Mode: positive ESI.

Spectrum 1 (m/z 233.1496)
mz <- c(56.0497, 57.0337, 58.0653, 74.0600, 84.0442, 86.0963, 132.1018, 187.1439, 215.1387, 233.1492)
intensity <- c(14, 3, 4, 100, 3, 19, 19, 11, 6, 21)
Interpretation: Composition C10H21N2O4+; not identified further. Class: Carboxylic acids and derivatives. It comes off at 144 s.
Annotated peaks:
  m/z 233.1492 precursor
  m/z 215.1387 C10H19N2O3+ (H2O lost)
  m/z 187.1439 C9H19N2O2+ (CH2O2 lost)
  m/z 132.1018 C6H14NO2+ (C4H7NO2 lost)
  m/z 86.0963 C5H12N+ (C5H9NO4 lost)
  m/z 74.0600 C3H8NO+ (C7H13NO3 lost)
  m/z 56.0497 C3H6N+ (C7H15NO4 lost)

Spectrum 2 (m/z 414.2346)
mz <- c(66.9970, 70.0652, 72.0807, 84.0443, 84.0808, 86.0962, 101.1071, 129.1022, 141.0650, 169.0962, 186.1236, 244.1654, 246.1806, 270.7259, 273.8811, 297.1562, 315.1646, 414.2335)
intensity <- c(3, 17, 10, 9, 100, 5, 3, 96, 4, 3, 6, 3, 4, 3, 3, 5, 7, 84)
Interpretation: Likely formula C18H31N5O6 ([M+H]+, ion C18H32N5O6+). Class: Polypeptides. It comes off at 139 s.
Annotated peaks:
  m/z 414.2335 precursor
  m/z 297.1562 C13H21N4O4+ (C5H11NO2 lost)
  m/z 246.1806 C11H24N3O3+ (C7H8N2O3 lost)
  m/z 186.1236 C8H16N3O2+
  m/z 129.1022 C6H13N2O+
  m/z 86.0962 C5H12N+
  m/z 84.0808 C5H10N+
  m/z 84.0443 C4H6NO+
  m/z 72.0807 C4H10N+
  m/z 70.0652 C4H8N+
Candidates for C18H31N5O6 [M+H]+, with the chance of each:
  CC(=O)NC(C)C(=O)NCC(=O)NC(CCCCN)C(=O)N1CCCC1C(=O)O (in silico), p=0.15
  other, p=0.85

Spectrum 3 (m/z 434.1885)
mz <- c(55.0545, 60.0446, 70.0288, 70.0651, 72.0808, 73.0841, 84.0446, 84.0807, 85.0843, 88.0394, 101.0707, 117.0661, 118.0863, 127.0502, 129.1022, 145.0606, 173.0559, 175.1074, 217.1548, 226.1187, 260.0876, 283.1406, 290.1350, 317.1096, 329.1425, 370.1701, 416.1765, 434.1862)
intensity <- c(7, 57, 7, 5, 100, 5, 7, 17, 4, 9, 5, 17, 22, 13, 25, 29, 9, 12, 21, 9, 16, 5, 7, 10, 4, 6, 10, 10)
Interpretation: Likely formula C16H27N5O9 ([M+H]+, ion C16H28N5O9+). Class: Polypeptides. It comes off at 88 s.
Annotated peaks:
  m/z 434.1862 precursor
  m/z 416.1765 C16H26N5O8+ (H2O lost)
  m/z 317.1096 C11H17N4O7+ (C5H11NO2 lost)
  m/z 290.1350 C11H20N3O6+ (C5H8N2O3 lost)
  m/z 283.1406 C12H19N4O4+ (C4H9NO5 lost)
  m/z 260.0876 C9H14N3O6+ (C7H14N2O3 lost)
  m/z 226.1187 C10H16N3O3+
  m/z 217.1548 C10H21N2O3+
  m/z 175.1074 C7H15N2O3+
  m/z 173.0559 C6H9N2O4+
  m/z 145.0606 C5H9N2O3+
  m/z 129.1022 C6H13N2O+
  m/z 127.0502 C5H7N2O2+
  m/z 118.0863 C5H12NO2+
  m/z 117.0661 C4H9N2O2+
  m/z 101.0707 C4H9N2O+
  m/z 88.0394 C3H6NO2+
  m/z 84.0807 C5H10N+
  m/z 84.0446 C4H6NO+
  m/z 72.0808 C4H10N+
  m/z 70.0651 C4H8N+
  m/z 70.0288 C3H4NO+
  m/z 60.0446 C2H6NO+
  m/z 55.0545 C4H7+
Candidates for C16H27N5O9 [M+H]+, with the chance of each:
  CC(C)C(NC(=O)CNC(=O)C(CC(=O)O)NC(=O)CNC(=O)C(N)CO)C(=O)O (in silico), p=0.21
  other, p=0.79

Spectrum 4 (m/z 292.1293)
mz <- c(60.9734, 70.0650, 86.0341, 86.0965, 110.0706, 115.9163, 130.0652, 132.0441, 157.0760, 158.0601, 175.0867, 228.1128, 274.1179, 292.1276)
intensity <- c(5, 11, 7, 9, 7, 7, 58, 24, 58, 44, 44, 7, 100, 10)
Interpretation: Likely formula C14H17N3O4 ([M+H]+, ion C14H18N3O4+). It comes off at 155 s.
Annotated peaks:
  m/z 292.1276 precursor
  m/z 274.1179 C14H16N3O3+ (H2O lost)
  m/z 228.1128 C13H14N3O+ (CH2O2 + H2O lost)
  m/z 175.0867 C10H11N2O+ (C4H7NO3 lost)
  m/z 158.0601 C10H8NO+ (C4H10N2O3 lost)
  m/z 157.0760 C10H9N2+ (C4H9NO4 lost)
  m/z 132.0441 C8H6NO+ (C6H12N2O3 lost)
  m/z 130.0652 C9H8N+ (C5H10N2O4 lost)
  m/z 110.0706 C5H8N3+ (C9H10O4 lost)
  m/z 86.0965 C5H12N+
  m/z 70.0650 C4H8N+
Candidates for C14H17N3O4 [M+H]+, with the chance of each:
  COC(=O)CNC(=O)C1CC2(O)c3ccccc3NC2N1, p=0.15
  CC(NC(=O)C1CC2(O)c3ccccc3NC2N1)C(=O)O (in silico), p=0.11
  CC(NC(=O)C(N)CC1C(=O)Nc2ccccc21)C(=O)O (in silico), p=0.04
  other, p=0.70

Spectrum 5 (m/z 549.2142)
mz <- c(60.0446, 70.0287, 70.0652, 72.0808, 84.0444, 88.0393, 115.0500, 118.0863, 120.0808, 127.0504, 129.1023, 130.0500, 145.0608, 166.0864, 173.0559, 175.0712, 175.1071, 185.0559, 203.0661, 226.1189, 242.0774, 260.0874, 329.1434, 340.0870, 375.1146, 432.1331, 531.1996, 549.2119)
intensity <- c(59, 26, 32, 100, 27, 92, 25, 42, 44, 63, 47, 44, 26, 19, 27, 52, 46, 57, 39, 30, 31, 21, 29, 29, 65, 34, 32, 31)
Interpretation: Likely formula C20H32N6O12 ([M+H]+, ion C20H33N6O12+). Class: Polypeptides. It comes off at 102 s.
Annotated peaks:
  m/z 549.2119 precursor
  m/z 375.1146 C13H19N4O9+ (C7H14N2O3 lost)
  m/z 340.0870 C11H18NO11+
  m/z 329.1434 C12H25O10+
  m/z 260.0874 C9H14N3O6+
  m/z 242.0774 C9H12N3O5+
  m/z 226.1189 C10H16N3O3+
  m/z 203.0661 C7H11N2O5+
  m/z 185.0559 C7H9N2O4+
  m/z 175.1071 C7H15N2O3+
  m/z 175.0712 C6H11N2O4+
  m/z 173.0559 C6H9N2O4+
  m/z 166.0864 C9H12NO2+
  m/z 145.0608 C5H9N2O3+
  m/z 130.0500 C5H8NO3+
  m/z 129.1023 C6H13N2O+
  m/z 127.0504 C5H7N2O2+
  m/z 120.0808 C8H10N+
  m/z 118.0863 C5H12NO2+
  m/z 115.0500 C4H7N2O2+
  m/z 88.0393 C3H6NO2+
  m/z 84.0444 C4H6NO+
  m/z 72.0808 C4H10N+
  m/z 70.0652 C4H8N+
  m/z 70.0287 C3H4NO+
  m/z 60.0446 C2H6NO+
Candidates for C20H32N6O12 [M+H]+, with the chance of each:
  CC(C)C(NC(=O)CNC(=O)C(CC(=O)O)NC(=O)CNC(=O)C(CO)NC(=O)C(N)CC(=O)O)C(=O)O (in silico), p=0.06
  CC(C)C(NC(=O)CNC(=O)C(CC(=O)O)NC(=O)CNC(=O)C(CC(=O)O)NC(=O)C(N)CO)C(=O)O (in silico), p=0.04
  other, p=0.90

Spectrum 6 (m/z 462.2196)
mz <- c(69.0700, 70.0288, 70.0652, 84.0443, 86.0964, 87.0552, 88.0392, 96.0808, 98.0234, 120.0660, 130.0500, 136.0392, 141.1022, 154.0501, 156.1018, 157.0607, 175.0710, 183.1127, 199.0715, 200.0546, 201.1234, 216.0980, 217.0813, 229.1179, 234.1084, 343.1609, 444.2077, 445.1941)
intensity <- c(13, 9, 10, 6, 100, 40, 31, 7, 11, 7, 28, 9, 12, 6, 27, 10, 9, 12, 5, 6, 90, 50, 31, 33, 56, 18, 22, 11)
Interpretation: Likely formula C18H31N5O9 ([M+H]+, ion C18H32N5O9+). Class: Polypeptides. It comes off at 160 s.
Annotated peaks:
  m/z 445.1941 C18H29N4O9+ (NH3 lost)
  m/z 444.2077 C18H30N5O8+ (H2O lost)
  m/z 343.1609 C14H23N4O6+ (C4H9NO3 lost)
  m/z 234.1084 C8H16N3O5+
  m/z 229.1179 C10H17N2O4+
  m/z 217.0813 C8H13N2O5+
  m/z 216.0980 C8H14N3O4+
  m/z 201.1234 C9H17N2O3+
  m/z 200.0546 C8H10NO5+
  m/z 199.0715 C8H11N2O4+
  m/z 183.1127 C9H15N2O2+
  m/z 175.0710 C6H11N2O4+
  m/z 157.0607 C6H9N2O3+
  m/z 156.1018 C8H14NO2+
  m/z 154.0501 C7H8NO3+
  m/z 141.1022 C7H13N2O+
  m/z 136.0392 C7H6NO2+
  m/z 130.0500 C5H8NO3+
  m/z 120.0660 C4H10NO3+
  m/z 98.0234 C4H4NO2+
  m/z 96.0808 C6H10N+
  m/z 88.0392 C3H6NO2+
  m/z 87.0552 C3H7N2O+
  m/z 86.0964 C5H12N+
  m/z 84.0443 C4H6NO+
  m/z 70.0652 C4H8N+
  m/z 70.0288 C3H4NO+
  m/z 69.0700 C5H9+

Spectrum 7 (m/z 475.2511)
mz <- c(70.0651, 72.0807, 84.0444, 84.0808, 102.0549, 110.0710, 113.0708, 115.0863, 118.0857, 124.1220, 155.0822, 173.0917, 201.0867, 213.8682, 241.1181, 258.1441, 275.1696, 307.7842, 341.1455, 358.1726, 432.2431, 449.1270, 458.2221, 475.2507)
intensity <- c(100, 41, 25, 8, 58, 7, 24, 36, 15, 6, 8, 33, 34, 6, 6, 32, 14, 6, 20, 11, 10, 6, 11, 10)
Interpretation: Likely formula C19H34N6O8 ([M+H]+, ion C19H35N6O8+). Class: Carboxylic acids and derivatives. It comes off at 136 s.
Annotated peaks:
  m/z 475.2507 precursor
  m/z 358.1726 C14H24N5O6+ (C5H11NO2 lost)
  m/z 341.1455 C14H21N4O6+ (C5H14N2O2 lost)
  m/z 258.1441 C11H20N3O4+
  m/z 241.1181 C11H17N2O4+
  m/z 201.0867 C8H13N2O4+
  m/z 173.0917 C7H13N2O3+
  m/z 155.0822 C7H11N2O2+
  m/z 118.0857 C5H12NO2+
  m/z 115.0863 C5H11N2O+
  m/z 113.0708 C5H9N2O+
  m/z 110.0710 C5H8N3+
  m/z 102.0549 C4H8NO2+
  m/z 84.0808 C5H10N+
  m/z 84.0444 C4H6NO+
  m/z 72.0807 C4H10N+
  m/z 70.0651 C4H8N+
Candidates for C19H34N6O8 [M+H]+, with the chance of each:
  CC(N)C(=O)NC(CCC(=O)O)C(=O)NC(CCCNC(N)=O)C(=O)NC(C(=O)O)C(C)C, p=0.11
  CC(NC(=O)C(N)CCC(=O)O)C(=O)NC(CCCNC(N)=O)C(=O)NC(C(=O)O)C(C)C (in silico), p=0.07
  other, p=0.82

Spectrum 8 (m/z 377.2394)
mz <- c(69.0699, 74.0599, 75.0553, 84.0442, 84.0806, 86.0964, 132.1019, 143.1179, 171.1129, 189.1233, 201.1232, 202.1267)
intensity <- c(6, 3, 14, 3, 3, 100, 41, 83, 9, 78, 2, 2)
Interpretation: Composition C16H33N4O6+; not identified further. It comes off at 123 s.
Annotated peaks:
  m/z 189.1233 C8H17N2O3+ (C8H16N2O3 lost)
  m/z 171.1129 C8H15N2O2+
  m/z 143.1179 C7H15N2O+
  m/z 132.1019 C6H14NO2+
  m/z 86.0964 C5H12N+
  m/z 75.0553 C2H7N2O+
  m/z 69.0699 C5H9+

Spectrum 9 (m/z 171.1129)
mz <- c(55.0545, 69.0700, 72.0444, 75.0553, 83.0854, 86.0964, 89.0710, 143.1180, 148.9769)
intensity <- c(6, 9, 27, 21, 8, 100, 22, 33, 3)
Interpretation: Composition C8H15N2O2+; not identified further. It comes off at 120 s.
Annotated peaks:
  m/z 143.1180 C7H15N2O+ (CO lost)
  m/z 89.0710 C3H9N2O+ (C5H6O lost)
  m/z 86.0964 C5H12N+ (C3H3NO2 lost)
  m/z 83.0854 C6H11+ (C2H4N2O2 lost)
  m/z 75.0553 C2H7N2O+ (C6H8O lost)
  m/z 72.0444 C3H6NO+ (C5H9NO lost)
  m/z 69.0700 C5H9+ (C3H6N2O2 lost)
  m/z 55.0545 C4H7+ (C4H8N2O2 lost)
Candidates, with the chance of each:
  Gly-Ile, CCC(C)C(NC(=O)CN)C(=O)O as [M+H-H2O]+, p=0.30
  CCC(C)C1NC(=O)CNC1=O as [M+H]+, p=0.07
  Gly-Leu, CC(C)CC(NC(=O)CN)C(=O)O as [M+H-H2O]+, p=0.03
  other, p=0.60

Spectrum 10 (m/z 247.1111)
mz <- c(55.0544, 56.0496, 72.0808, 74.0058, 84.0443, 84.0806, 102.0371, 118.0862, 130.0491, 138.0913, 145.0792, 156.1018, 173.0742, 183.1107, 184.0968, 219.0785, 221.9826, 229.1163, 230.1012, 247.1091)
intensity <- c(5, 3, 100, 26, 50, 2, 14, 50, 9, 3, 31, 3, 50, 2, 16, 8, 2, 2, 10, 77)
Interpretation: No annotation. It comes off at 90 s.

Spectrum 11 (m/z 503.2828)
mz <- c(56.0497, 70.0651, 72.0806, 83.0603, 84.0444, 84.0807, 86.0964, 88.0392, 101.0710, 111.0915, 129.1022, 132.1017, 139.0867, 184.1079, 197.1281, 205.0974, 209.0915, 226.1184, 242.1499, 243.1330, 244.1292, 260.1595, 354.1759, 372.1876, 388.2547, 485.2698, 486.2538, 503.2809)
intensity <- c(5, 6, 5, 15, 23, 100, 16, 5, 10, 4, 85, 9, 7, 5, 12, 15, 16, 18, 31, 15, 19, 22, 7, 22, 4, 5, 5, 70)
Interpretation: Likely formula C21H38N6O8 ([M+H]+, ion C21H39N6O8+). Class: Polypeptides. It comes off at 84 s.
Annotated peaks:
  m/z 503.2809 precursor
  m/z 486.2538 C21H36N5O8+ (NH3 lost)
  m/z 485.2698 C21H37N6O7+ (H2O lost)
  m/z 388.2547 C17H34N5O5+ (C4H5NO3 lost)
  m/z 372.1876 C15H26N5O6+ (C6H13NO2 lost)
  m/z 354.1759 C15H24N5O5+ (C6H15NO3 lost)
  m/z 260.1595 C11H22N3O4+
  m/z 244.1292 C10H18N3O4+
  m/z 243.1330 C11H19N2O4+
  m/z 242.1499 C11H20N3O3+
  m/z 226.1184 C10H16N3O3+
  m/z 209.0915 C10H13N2O3+
  m/z 205.0974 C11H13N2O2+
  m/z 197.1281 C10H17N2O2+
  m/z 184.1079 C8H14N3O2+
  m/z 139.0867 C7H11N2O+
  m/z 132.1017 C6H14NO2+
  m/z 129.1022 C6H13N2O+
  m/z 111.0915 C6H11N2+
  m/z 101.0710 C4H9N2O+
  m/z 88.0392 C3H6NO2+
  m/z 86.0964 C5H12N+
  m/z 84.0807 C5H10N+
  m/z 84.0444 C4H6NO+
  m/z 83.0603 C4H7N2+
  m/z 72.0806 C4H10N+
  m/z 70.0651 C4H8N+
  m/z 56.0497 C3H6N+
Candidates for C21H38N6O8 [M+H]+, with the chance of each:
  CC(C)CC(NC(=O)C(CCC(N)=O)NC(=O)C(CCCCN)NC(=O)C(N)CC(=O)O)C(=O)O (in silico), p=0.12
  other, p=0.88

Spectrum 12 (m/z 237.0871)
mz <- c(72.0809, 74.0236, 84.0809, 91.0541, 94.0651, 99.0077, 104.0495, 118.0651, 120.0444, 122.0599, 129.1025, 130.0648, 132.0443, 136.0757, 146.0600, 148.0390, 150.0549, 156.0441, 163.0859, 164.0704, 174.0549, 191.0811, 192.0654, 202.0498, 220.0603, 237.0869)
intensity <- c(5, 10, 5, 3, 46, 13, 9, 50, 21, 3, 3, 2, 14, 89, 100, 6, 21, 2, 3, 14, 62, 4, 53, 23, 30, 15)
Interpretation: Neutral formula C11H12N2O4 ([M+H]+); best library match Formylkynurenine, SMILES NC(CC(=O)c1ccccc1NC=O)C(=O)O. It comes off at 85 s.
Annotated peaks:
  m/z 237.0869 precursor
  m/z 220.0603 C11H10NO4+ (NH3 lost)
  m/z 202.0498 C11H8NO3+ (H2O + NH3 lost)
  m/z 192.0654 C10H10NO3+ (CH3NO lost)
  m/z 191.0811 C10H11N2O2+ (CH2O2 lost)
  m/z 174.0549 C10H8NO2+ (CH5NO2 lost)
  m/z 164.0704 C9H10NO2+ (*CC(=O)c1ccccc1NC=O)
  m/z 163.0859 C9H11N2O+ (C2H2O3 lost)
  m/z 156.0441 C10H6NO+ (CH7NO3 lost)
  m/z 150.0549 C8H8NO2+ (*C(=O)c1ccccc1NC=O)
  m/z 148.0390 C8H6NO2+ (*C(=O)c1ccccc1NC=O)
  m/z 146.0600 C9H8NO+ (C2H5NO3 lost)
  m/z 136.0757 C8H10NO+ (C3H3NO3 lost)
  m/z 132.0443 C8H6NO+ (C3H7NO3 lost)
  m/z 130.0648 C9H8N+ (C2H5NO4 lost)
  m/z 122.0599 C7H8NO+ (*c1ccccc1NC=O)
  m/z 120.0444 C7H6NO+ (*c1ccccc1NC=O)
  m/z 118.0651 C8H8N+ (C3H5NO4 lost)
  m/z 104.0495 C7H6N+ (C4H7NO4 lost)
  m/z 99.0077 C4H3O3+ (C7H10N2O lost)
  m/z 94.0651 C6H8N+ (C5H5NO4 lost)
  m/z 91.0541 C7H7+ (C4H6N2O4 lost)
  m/z 84.0809 C5H10N+ (C6H3NO4 lost)
  m/z 74.0236 C2H4NO2+ (C9H9NO2 lost)

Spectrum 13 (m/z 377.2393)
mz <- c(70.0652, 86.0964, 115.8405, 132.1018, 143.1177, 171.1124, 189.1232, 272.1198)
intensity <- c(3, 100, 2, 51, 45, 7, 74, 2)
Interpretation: Composition C16H33N4O6+; not identified further. Class: Carboxylic acids and derivatives. It comes off at 145 s.
Annotated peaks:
  m/z 189.1232 C8H17N2O3+ (C8H16N2O3 lost)
  m/z 171.1124 C8H15N2O2+
  m/z 143.1177 C7H15N2O+
  m/z 132.1018 C6H14NO2+
  m/z 86.0964 C5H12N+

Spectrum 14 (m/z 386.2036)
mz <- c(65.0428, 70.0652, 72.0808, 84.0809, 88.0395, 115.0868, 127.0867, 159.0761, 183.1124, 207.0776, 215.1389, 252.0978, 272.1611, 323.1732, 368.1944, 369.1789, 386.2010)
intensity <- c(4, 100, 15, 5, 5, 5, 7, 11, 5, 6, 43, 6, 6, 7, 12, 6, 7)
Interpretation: Likely formula C16H27N5O6 ([M+H]+, ion C16H28N5O6+). It comes off at 158 s.
Annotated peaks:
  m/z 386.2010 precursor
  m/z 272.1611 C12H22N3O4+ (C4H6N2O2 lost)
  m/z 252.0978 C11H14N3O4+ (C5H14N2O2 lost)
  m/z 215.1389 C10H19N2O3+ (C6H9N3O3 lost)
  m/z 183.1124 C9H15N2O2+
  m/z 159.0761 C6H11N2O3+
  m/z 127.0867 C6H11N2O+
  m/z 115.0868 C5H11N2O+
  m/z 88.0395 C3H6NO2+
  m/z 84.0809 C5H10N+
  m/z 72.0808 C4H10N+
  m/z 70.0652 C4H8N+
Candidates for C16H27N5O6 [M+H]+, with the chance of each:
  CC(C)C(NC(=O)C1CCCN1C(=O)CNC(=O)C(N)CC(N)=O)C(=O)O (in silico), p=0.17
  other, p=0.83

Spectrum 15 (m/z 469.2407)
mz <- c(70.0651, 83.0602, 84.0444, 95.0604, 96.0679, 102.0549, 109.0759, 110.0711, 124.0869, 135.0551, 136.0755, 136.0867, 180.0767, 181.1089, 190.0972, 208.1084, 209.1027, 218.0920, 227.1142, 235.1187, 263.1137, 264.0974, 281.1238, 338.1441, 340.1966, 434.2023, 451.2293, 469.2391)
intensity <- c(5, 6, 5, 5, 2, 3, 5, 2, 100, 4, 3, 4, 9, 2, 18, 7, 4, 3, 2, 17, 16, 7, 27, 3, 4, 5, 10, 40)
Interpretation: Likely formula C20H32N6O7 ([M+H]+, ion C20H33N6O7+). Class: Polypeptides. It comes off at 135 s.
Annotated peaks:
  m/z 469.2391 precursor
  m/z 451.2293 C20H31N6O6+ (H2O lost)
  m/z 434.2023 C20H28N5O6+ (H2O + NH3 lost)
  m/z 281.1238 C12H17N4O4+ (C8H16N2O3 lost)
  m/z 264.0974 C12H14N3O4+
  m/z 263.1137 C12H15N4O3+
  m/z 235.1187 C11H15N4O2+
  m/z 208.1084 C10H14N3O2+
  m/z 190.0972 C10H12N3O+
  m/z 180.0767 C8H10N3O2+
  m/z 136.0867 C7H10N3+
  m/z 124.0869 C6H10N3+
  m/z 109.0759 C6H9N2+
  m/z 95.0604 C5H7N2+
  m/z 84.0444 C4H6NO+
  m/z 83.0602 C4H7N2+
  m/z 70.0651 C4H8N+

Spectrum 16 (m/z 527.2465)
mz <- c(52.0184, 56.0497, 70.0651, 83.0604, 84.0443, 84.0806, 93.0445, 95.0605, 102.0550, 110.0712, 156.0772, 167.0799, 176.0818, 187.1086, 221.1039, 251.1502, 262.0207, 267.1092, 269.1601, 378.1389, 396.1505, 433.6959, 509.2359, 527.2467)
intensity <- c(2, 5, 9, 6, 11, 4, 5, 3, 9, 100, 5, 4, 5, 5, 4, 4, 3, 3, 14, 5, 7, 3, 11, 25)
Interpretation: Likely formula C22H34N6O9 ([M+H]+, ion C22H35N6O9+). Class: Polypeptides. It comes off at 162 s.
Annotated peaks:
  m/z 527.2467 precursor
  m/z 509.2359 C22H33N6O8+ (H2O lost)
  m/z 396.1505 C16H22N5O7+ (C6H13NO2 lost)
  m/z 251.1502 C12H19N4O2+
  m/z 221.1039 C10H13N4O2+
  m/z 187.1086 C8H15N2O3+
  m/z 176.0818 C9H10N3O+
  m/z 156.0772 C6H10N3O2+
  m/z 110.0712 C5H8N3+
  m/z 102.0550 C4H8NO2+
  m/z 93.0445 C5H5N2+
  m/z 84.0806 C5H10N+
  m/z 84.0443 C4H6NO+
  m/z 83.0604 C4H7N2+
  m/z 70.0651 C4H8N+
  m/z 56.0497 C3H6N+

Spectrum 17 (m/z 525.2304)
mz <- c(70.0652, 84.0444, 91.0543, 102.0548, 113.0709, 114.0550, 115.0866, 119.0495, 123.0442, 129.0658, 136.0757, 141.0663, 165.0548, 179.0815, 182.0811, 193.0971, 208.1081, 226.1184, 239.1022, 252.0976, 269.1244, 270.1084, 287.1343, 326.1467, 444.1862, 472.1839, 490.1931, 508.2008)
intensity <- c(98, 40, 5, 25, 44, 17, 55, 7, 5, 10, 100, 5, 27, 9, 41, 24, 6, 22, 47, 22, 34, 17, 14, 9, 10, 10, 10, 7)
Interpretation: Likely formula C22H32N6O9 ([M+H]+, ion C22H33N6O9+). Class: Polypeptides. It comes off at 117 s.
Annotated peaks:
  m/z 490.1931 C22H28N5O8+ (H2O + NH3 lost)
  m/z 472.1839 C22H26N5O7+ (2 H2O + NH3 lost)
  m/z 444.1862 C21H26N5O6+ (CH7NO3 lost)
  m/z 326.1467 C13H20N5O5+ (C9H13NO4 lost)
  m/z 270.1084 C11H16N3O5+
  m/z 269.1244 C11H17N4O4+
  m/z 252.0976 C11H14N3O4+
  m/z 239.1022 C11H15N2O4+
  m/z 226.1184 C10H16N3O3+
  m/z 208.1081 C10H14N3O2+
  m/z 193.0971 C10H13N2O2+
  m/z 182.0811 C9H12NO3+
  m/z 179.0815 C9H11N2O2+
  m/z 165.0548 C9H9O3+
  m/z 141.0663 C6H9N2O2+
  m/z 136.0757 C8H10NO+
  m/z 129.0658 C5H9N2O2+
  m/z 123.0442 C7H7O2+
  m/z 119.0495 C8H7O+
  m/z 115.0866 C5H11N2O+
  m/z 114.0550 C5H8NO2+
  m/z 113.0709 C5H9N2O+
  m/z 102.0548 C4H8NO2+
  m/z 91.0543 C7H7+
  m/z 84.0444 C4H6NO+
  m/z 70.0652 C4H8N+
Candidates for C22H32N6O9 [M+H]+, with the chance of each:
  NC(=O)NCCCC(NC(=O)C(N)CCC(=O)O)C(=O)NCC(=O)NC(Cc1ccc(O)cc1)C(=O)O (in silico), p=0.22
  other, p=0.78

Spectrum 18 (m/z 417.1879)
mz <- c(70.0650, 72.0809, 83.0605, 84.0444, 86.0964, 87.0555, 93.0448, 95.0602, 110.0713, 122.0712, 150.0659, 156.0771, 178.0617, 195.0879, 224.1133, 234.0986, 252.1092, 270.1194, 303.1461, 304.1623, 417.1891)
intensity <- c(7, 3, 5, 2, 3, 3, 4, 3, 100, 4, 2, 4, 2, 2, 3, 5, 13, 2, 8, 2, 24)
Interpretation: Likely formula C19H24N6O5 ([M+H]+, ion C19H25N6O5+). Class: Polypeptides. It comes off at 90 s.
Annotated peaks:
  m/z 417.1891 precursor
  m/z 252.1092 C10H14N5O3+ (C9H11NO2 lost)
  m/z 234.0986 C10H12N5O2+ (C9H13NO3 lost)
  m/z 110.0713 C5H8N3+
  m/z 93.0448 C5H5N2+
  m/z 83.0605 C4H7N2+
  m/z 70.0650 C4H8N+
Candidates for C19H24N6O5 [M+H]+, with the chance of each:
  NCC(=O)NCC(=O)NC(Cc1cnc[nH]1)C(=O)NC(Cc1ccccc1)C(=O)O (in silico), p=0.13
  NC(Cc1cnc[nH]1)C(=O)NCC(=O)NCC(=O)NC(Cc1ccccc1)C(=O)O (in silico), p=0.05
  other, p=0.82

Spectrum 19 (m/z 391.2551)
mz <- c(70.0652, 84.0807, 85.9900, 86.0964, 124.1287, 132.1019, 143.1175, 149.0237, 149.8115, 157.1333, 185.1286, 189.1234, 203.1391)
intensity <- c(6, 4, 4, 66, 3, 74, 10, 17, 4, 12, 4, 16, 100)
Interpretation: Ion C17H35N4O6+; neutral C17H34N4O6, RDBE 3; structure open. It comes off at 138 s.
Annotated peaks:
  m/z 203.1391 C9H19N2O3+ (C8H16N2O3 lost)
  m/z 189.1234 C8H17N2O3+
  m/z 185.1286 C9H17N2O2+
  m/z 157.1333 C8H17N2O+
  m/z 149.0237 C8H5O3+
  m/z 143.1175 C7H15N2O+
  m/z 132.1019 C6H14NO2+
  m/z 86.0964 C5H12N+
  m/z 70.0652 C4H8N+

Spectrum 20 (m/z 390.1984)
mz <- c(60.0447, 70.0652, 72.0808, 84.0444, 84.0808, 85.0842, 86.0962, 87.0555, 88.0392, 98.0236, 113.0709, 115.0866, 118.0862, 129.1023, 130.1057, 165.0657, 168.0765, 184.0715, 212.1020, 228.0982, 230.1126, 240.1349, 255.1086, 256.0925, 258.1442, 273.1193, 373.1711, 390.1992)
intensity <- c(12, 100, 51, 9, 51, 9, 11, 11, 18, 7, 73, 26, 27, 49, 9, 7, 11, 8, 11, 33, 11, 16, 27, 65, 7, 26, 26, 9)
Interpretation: Likely formula C15H27N5O7 ([M+H]+, ion C15H28N5O7+). Class: Carboxylic acids and derivatives. It comes off at 83 s.
Annotated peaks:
  m/z 390.1992 precursor
  m/z 373.1711 C15H25N4O7+ (NH3 lost)
  m/z 273.1193 C10H17N4O5+ (C5H11NO2 lost)
  m/z 258.1442 C11H20N3O4+ (C4H8N2O3 lost)
  m/z 256.0925 C10H14N3O5+ (C5H14N2O2 lost)
  m/z 255.1086 C10H15N4O4+ (C5H13NO3 lost)
  m/z 240.1349 C11H18N3O3+ (C4H10N2O4 lost)
  m/z 230.1126 C9H16N3O4+ (C6H12N2O3 lost)
  m/z 228.0982 C9H14N3O4+ (C6H14N2O3 lost)
  m/z 212.1020 C9H14N3O3+ (C6H14N2O4 lost)
  m/z 184.0715 C7H10N3O3+
  m/z 168.0765 C7H10N3O2+
  m/z 165.0657 C8H9N2O2+
  m/z 129.1023 C6H13N2O+
  m/z 118.0862 C5H12NO2+
  m/z 115.0866 C5H11N2O+
  m/z 113.0709 C5H9N2O+
  m/z 98.0236 C4H4NO2+
  m/z 88.0392 C3H6NO2+
  m/z 87.0555 C3H7N2O+
  m/z 86.0962 C5H12N+
  m/z 84.0808 C5H10N+
  m/z 84.0444 C4H6NO+
  m/z 72.0808 C4H10N+
  m/z 70.0652 C4H8N+
  m/z 60.0447 C2H6NO+
Candidates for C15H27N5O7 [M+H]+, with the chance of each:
  CC(C)C(NC(=O)C(CCCNC(N)=O)NC(=O)C(N)CC(=O)O)C(=O)O (in silico), p=0.12
  other, p=0.88

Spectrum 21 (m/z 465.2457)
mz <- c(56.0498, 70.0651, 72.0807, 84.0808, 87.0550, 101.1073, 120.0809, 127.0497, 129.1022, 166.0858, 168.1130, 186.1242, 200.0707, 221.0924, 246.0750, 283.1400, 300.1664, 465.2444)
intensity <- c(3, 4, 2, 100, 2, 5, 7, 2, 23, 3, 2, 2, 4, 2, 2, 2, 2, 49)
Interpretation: Composition C21H33N6O6+; not identified further. Class: Polypeptides. It comes off at 85 s.
Annotated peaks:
  m/z 465.2444 precursor
  m/z 129.1022 C6H13N2O+
  m/z 120.0809 C8H10N+
  m/z 101.1073 C5H13N2+
  m/z 84.0808 C5H10N+
  m/z 70.0651 C4H8N+

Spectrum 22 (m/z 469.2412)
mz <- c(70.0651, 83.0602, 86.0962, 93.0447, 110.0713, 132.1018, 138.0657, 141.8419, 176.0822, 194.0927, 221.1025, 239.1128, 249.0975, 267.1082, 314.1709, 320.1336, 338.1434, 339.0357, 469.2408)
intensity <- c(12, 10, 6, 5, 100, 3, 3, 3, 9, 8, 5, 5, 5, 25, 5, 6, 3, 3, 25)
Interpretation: Likely formula C20H32N6O7 ([M+H]+, ion C20H33N6O7+). It comes off at 162 s.
Annotated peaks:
  m/z 469.2408 precursor
  m/z 314.1709 C14H24N3O5+ (C6H9N3O2 lost)
  m/z 267.1082 C11H15N4O4+
  m/z 194.0927 C9H12N3O2+
  m/z 176.0822 C9H10N3O+
  m/z 110.0713 C5H8N3+
  m/z 93.0447 C5H5N2+
  m/z 86.0962 C5H12N+
  m/z 83.0602 C4H7N2+
  m/z 70.0651 C4H8N+
Candidates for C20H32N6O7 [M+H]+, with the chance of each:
  CC(C)CC(NC(=O)C(C)NC(=O)C(CCC(=O)O)NC(=O)C(N)Cc1cnc[nH]1)C(=O)O (in silico), p=0.11
  CCC(C)C(NC(=O)C(C)NC(=O)C(CCC(=O)O)NC(=O)C(N)Cc1cnc[nH]1)C(=O)O (in silico), p=0.07
  other, p=0.82

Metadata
Species: Homo sapiens
MS platform: Q Exactive
Treatment: before Trikafta
Clinical group: cystic fibrosis
Dataset: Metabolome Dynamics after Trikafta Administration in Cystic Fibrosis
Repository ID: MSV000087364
